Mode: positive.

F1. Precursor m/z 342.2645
55.0548 / 0.088 C4H7+
67.0547 / 0.121 C5H7+
71.0859 / 0.111 C5H11+
81.0702 / 0.197 C6H9+
83.0858 / 0.149 C6H11+
93.0700 / 0.116 C7H9+
95.0857 / 0.207 C7H11+
97.1014 / 0.118 C7H13+
105.0337 / 0.542 C7H5O+
107.0857 / 0.111 C8H11+
109.1014 / 0.150 C8H13+
125.0963 / 0.174 C8H13O+
133.1014 / 0.165 C10H13+
151.1120 / 0.118 C10H15O+
163.0756 / 0.813 C10H11O2+
193.1224 / 0.094
275.2009 / 0.115 C18H27O2+ (loss of CH9NO2)
277.2166 / 0.139 C18H29O2+ (loss of CH7NO2)
293.2115 / 1.000 C18H29O3+ (loss of CH7NO)
294.2149 / 0.198
295.2281 / 0.103 C18H31O3+ (loss of CH5NO)
307.2273 / 0.094 C19H31O3+ (loss of H2O + NH3)
Annotation: Composition C19H36NO4+; not identified further. Retention time: 343 s.

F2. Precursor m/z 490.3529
69.0703 / 0.091 C5H9+
81.0701 / 0.126 C6H9+
93.0700 / 0.130 C7H9+
95.0856 / 0.218 C7H11+
107.0856 / 0.286 C8H11+
109.1013 / 0.239 C8H13+
121.1013 / 0.170
123.1169 / 0.116 C9H15+
125.0964 / 0.140 C8H13O+
133.1014 / 0.091 C10H13+
135.1170 / 0.099 C10H15+
143.1069 / 0.224 C8H15O2+
145.1015 / 0.086 C11H13+
147.1168 / 0.147 C11H15+
149.1328 / 0.123 C11H17+
159.1170 / 0.114 C12H15+
165.0912 / 1.000 C10H13O2+
166.0946 / 0.105
203.1069 / 0.122 C13H15O2+
205.1226 / 0.761 C13H17O2+
206.1259 / 0.106
221.1173 / 0.141 C13H17O3+
Annotation: Composition C29H48NO5+; not identified further. Likely class: Prenol lipids. Retention time: 354 s.

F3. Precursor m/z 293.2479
57.0705 / 0.114 C4H9+
67.0546 / 0.710 C5H7+
69.0703 / 0.145 C5H9+
81.0701 / 1.000 C6H9+
89.0599 / 0.274
90.9768 / 0.680
93.0700 / 0.143 C7H9+
95.0856 / 0.838 C7H11+
105.0699 / 0.138 C8H9+
107.0704 / 0.317
107.0856 / 0.137 C8H11+
109.1013 / 0.612 C8H13+
119.0856 / 0.113 C9H11+
121.1013 / 0.148
123.1169 / 0.256 C9H15+
133.1014 / 0.129 C10H13+
135.1169 / 0.181 C10H15+
137.1325 / 0.151 C10H17+
158.9642 / 0.304
173.1327 / 0.163
261.2219 / 0.148 C18H29O+ (loss of CH4O)
293.2477 / 0.168 precursor
Annotation: Composition C19H33O2+; not identified further. Retention time: 355 s.

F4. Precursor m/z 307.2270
57.0340 / 0.216 C3H5O+
67.0546 / 0.115 C5H7+
79.0545 / 0.108 C6H7+
81.0701 / 0.137 C6H9+
91.0543 / 0.116 C7H7+
93.0700 / 0.149 C7H9+
95.0856 / 0.135 C7H11+
99.0441 / 0.075 C5H7O2+
105.0700 / 0.139 C8H9+
107.0856 / 0.126 C8H11+
117.0700 / 0.094 C9H9+
119.0857 / 0.164 C9H11+
121.1013 / 0.087
131.0857 / 0.122 C10H11+
133.1013 / 0.145 C10H13+
145.1014 / 0.080 C11H13+
149.0963 / 0.066 C10H13O+
185.1326 / 0.090
203.1432 / 0.073 C14H19O+
219.1746 / 1.000 C15H23O+ (loss of C4H8O2)
220.1779 / 0.161
275.2008 / 0.161 C18H27O2+ (loss of CH4O)
Annotation: Composition C19H31O3+; not identified further. Retention time: 356 s.

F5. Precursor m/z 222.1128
58.0657 / 0.548 C3H8N+
60.0813 / 0.044 C3H10N+
79.0545 / 0.060 C6H7+
81.0700 / 0.038 C6H9+
91.0543 / 0.198 C7H7+
93.0700 / 0.221 C7H9+
113.9638 / 0.340
119.0493 / 0.556 C8H7O+
121.0649 / 0.108 C8H9O+
131.9744 / 0.039
135.0442 / 0.159 C8H7O2+ (loss of C4H9NO)
137.9644 / 0.046
139.9635 / 0.044
141.9588 / 0.376
155.9747 / 0.056
159.9694 / 0.193
163.0392 / 0.094 C9H7O3+ (loss of C3H9N)
165.0547 / 0.226 C9H9O3+ (loss of C3H7N)
178.1228 / 0.569 C11H16NO+ (loss of CO2)
179.1260 / 0.061
200.9725 / 0.054
222.1128 / 1.000 precursor
Annotation: Composition C12H16NO3+; not identified further. Retention time: 362 s.

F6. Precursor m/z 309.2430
67.0546 / 0.670 C5H7+
69.0703 / 0.140 C5H9+
79.0545 / 0.125 C6H7+
81.0701 / 1.000 C6H9+
83.0857 / 0.114 C6H11+
93.0700 / 0.234 C7H9+
95.0857 / 0.951 C7H11+
97.1014 / 0.104 C7H13+
107.0857 / 0.229 C8H11+
109.1014 / 0.511 C8H13+
121.1014 / 0.187
123.1170 / 0.304 C9H15+
135.1170 / 0.154 C10H15+
137.1327 / 0.188 C10H17+
149.1327 / 0.155 C11H17+
161.1327 / 0.165 C12H17+
165.1277 / 0.105 C11H17O+
173.1327 / 0.135
259.2060 / 0.109
277.2166 / 0.495
278.2202 / 0.119
293.2477 / 0.185
Annotation: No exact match. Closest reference: FA 18:3 ethyl ester ([M+H]+ 307.2632), shifted by +1.9793 (+O -CH2). Formula C19H32O3, [M+H]+. Treat the relationship as a lead only. Retention time: 363 s.

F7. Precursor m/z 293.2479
67.0546 / 0.625 C5H7+
69.0703 / 0.093 C5H9+
79.0545 / 0.064 C6H7+
81.0701 / 1.000 C6H9+
83.0857 / 0.075 C6H11+
93.0700 / 0.107 C7H9+
95.0857 / 0.952 C7H11+
96.0890 / 0.067
107.0857 / 0.102 C8H11+
109.1014 / 0.425 C8H13+
121.1014 / 0.130
123.1170 / 0.216 C9H15+
131.0857 / 0.080 C10H11+
135.1170 / 0.112 C10H15+
137.1327 / 0.126 C10H17+
149.1327 / 0.081 C11H17+
151.1484 / 0.058 C11H19+
159.1171 / 0.074 C12H15+
173.1327 / 0.117
243.2111 / 0.089 C18H27+ (loss of CH6O2)
261.2217 / 0.070 C18H29O+ (loss of CH4O)
293.2477 / 0.105 precursor
Annotation: Composition C19H33O2+; not identified further. Likely class: Fatty Acyls. Retention time: 366 s.

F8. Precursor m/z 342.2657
55.0184 / 0.068 C3H3O+
67.0546 / 0.076 C5H7+
69.0703 / 0.092 C5H9+
81.0701 / 0.142 C6H9+
83.0857 / 0.072 C6H11+
93.0700 / 0.084 C7H9+
95.0856 / 0.141 C7H11+
97.1013 / 0.079 C7H13+
105.0336 / 0.581 C7H5O+
107.0856 / 0.099 C8H11+
109.1013 / 0.098 C8H13+
121.1012 / 0.146
125.0962 / 0.174 C8H13O+
133.1014 / 0.137 C10H13+
135.1169 / 0.137 C10H15+
151.1119 / 0.094 C10H15O+
153.1274 / 0.066 C10H17O+
163.0755 / 1.000 C10H11O2+
164.0789 / 0.079
165.0911 / 0.155 C10H13O2+
231.1592 / 0.062 C12H23O4+
277.2165 / 0.136 C18H29O2+ (loss of CH7NO2)
Annotation: C19H36NO4+; most likely C19H32O4 as [M+NH4]+. No structure assigned. Retention time: 368 s.

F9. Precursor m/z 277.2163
57.0705 / 0.169 C4H9+
67.0547 / 0.359 C5H7+
69.0703 / 0.163 C5H9+
79.0545 / 0.214 C6H7+
81.0701 / 0.501 C6H9+
83.0858 / 0.127 C6H11+
91.0543 / 0.125 C7H7+
93.0700 / 0.377 C7H9+
95.0856 / 0.589 C7H11+
97.0650 / 0.207 C6H9O+
107.0855 / 0.471 C8H11+
109.1013 / 0.327 C8H13+
119.0858 / 0.194 C9H11+
121.1013 / 0.339
123.1170 / 0.156 C9H15+
135.1168 / 0.381 C10H15+
137.0962 / 0.203 C9H13O+
149.0235 / 0.292
149.1328 / 0.265 C11H17+
157.0497 / 0.274
161.1325 / 0.146 C12H17+
277.2166 / 1.000 precursor
Annotation: Composition C18H29O2+; not identified further. Retention time: 370 s.

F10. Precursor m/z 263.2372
57.0705 / 0.199 C4H9+
67.0547 / 0.747 C5H7+
81.0702 / 0.960 C6H9+
83.0859 / 0.197 C6H11+
91.0543 / 0.159 C7H7+
93.0700 / 0.234 C7H9+
95.0856 / 0.833 C7H11+
107.0857 / 0.259 C8H11+
109.1014 / 1.000 C8H13+
119.0857 / 0.215 C9H11+
121.1014 / 0.380
123.1171 / 0.239 C9H15+
133.1013 / 0.246 C10H13+
135.1170 / 0.204 C10H15+
147.1172 / 0.170 C11H15+
155.1069 / 0.213
161.1326 / 0.309 C12H17+
163.1482 / 0.163 C12H19+
173.1174 / 0.223
229.1436 / 0.444
245.2265 / 0.317 C18H29+ (loss of H2O)
263.2373 / 0.688 precursor
Annotation: Composition C18H31O+; not identified further. Likely class: Fatty Acyls. Retention time: 371 s.

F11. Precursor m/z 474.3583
69.0703 / 0.162 C5H9+
81.0701 / 0.342 C6H9+
93.0701 / 0.096 C7H9+
95.0856 / 0.226 C7H11+
105.0699 / 0.067 C8H9+
107.0856 / 0.168 C8H11+
109.1014 / 0.236 C8H13+
119.0857 / 0.135 C9H11+
121.1013 / 0.144
123.1170 / 0.126 C9H15+
133.1014 / 0.099 C10H13+
135.1171 / 0.100 C10H15+
147.1171 / 0.113 C11H15+
149.1328 / 0.071 C11H17+
159.1171 / 0.081 C12H15+
161.1326 / 0.077 C12H17+
165.0912 / 0.597 C10H13O2+
166.0944 / 0.074
179.0704 / 0.082 C10H11O3+
203.1798 / 0.086 C15H23+
205.1226 / 1.000 C13H17O2+
206.1259 / 0.117
Annotation: Composition C29H48NO4+; not identified further. Likely class: Prenol lipids. Retention time: 372 s.

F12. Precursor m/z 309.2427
67.0546 / 0.363 C5H7+
69.0702 / 0.254 C5H9+
71.0858 / 0.444 C5H11+
79.0544 / 0.277 C6H7+
81.0337 / 0.177 C5H5O+
81.0701 / 0.455 C6H9+
93.0700 / 0.473 C7H9+
95.0492 / 0.242 C6H7O+
95.0856 / 0.258 C7H11+
99.0805 / 0.287 C6H11O+
105.0700 / 0.201 C8H9+
107.0856 / 0.330 C8H11+
109.1013 / 0.213 C8H13+
121.1013 / 0.237
133.1013 / 0.240 C10H13+
135.1169 / 0.311 C10H15+
147.1169 / 0.193 C11H15+
151.1118 / 0.557 C10H15O+
161.1326 / 0.230 C12H17+
179.1431 / 0.591 C12H19O+
277.2164 / 1.000 C18H29O2+ (loss of CH4O)
278.2197 / 0.216
Annotation: Composition C19H33O3+; not identified further. Retention time: 374 s.

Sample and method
Organism: Mus musculus
MS platform: Q Exactive
Run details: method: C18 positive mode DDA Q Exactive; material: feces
Project: Maternal Infant Mouse Antibiotics
Repository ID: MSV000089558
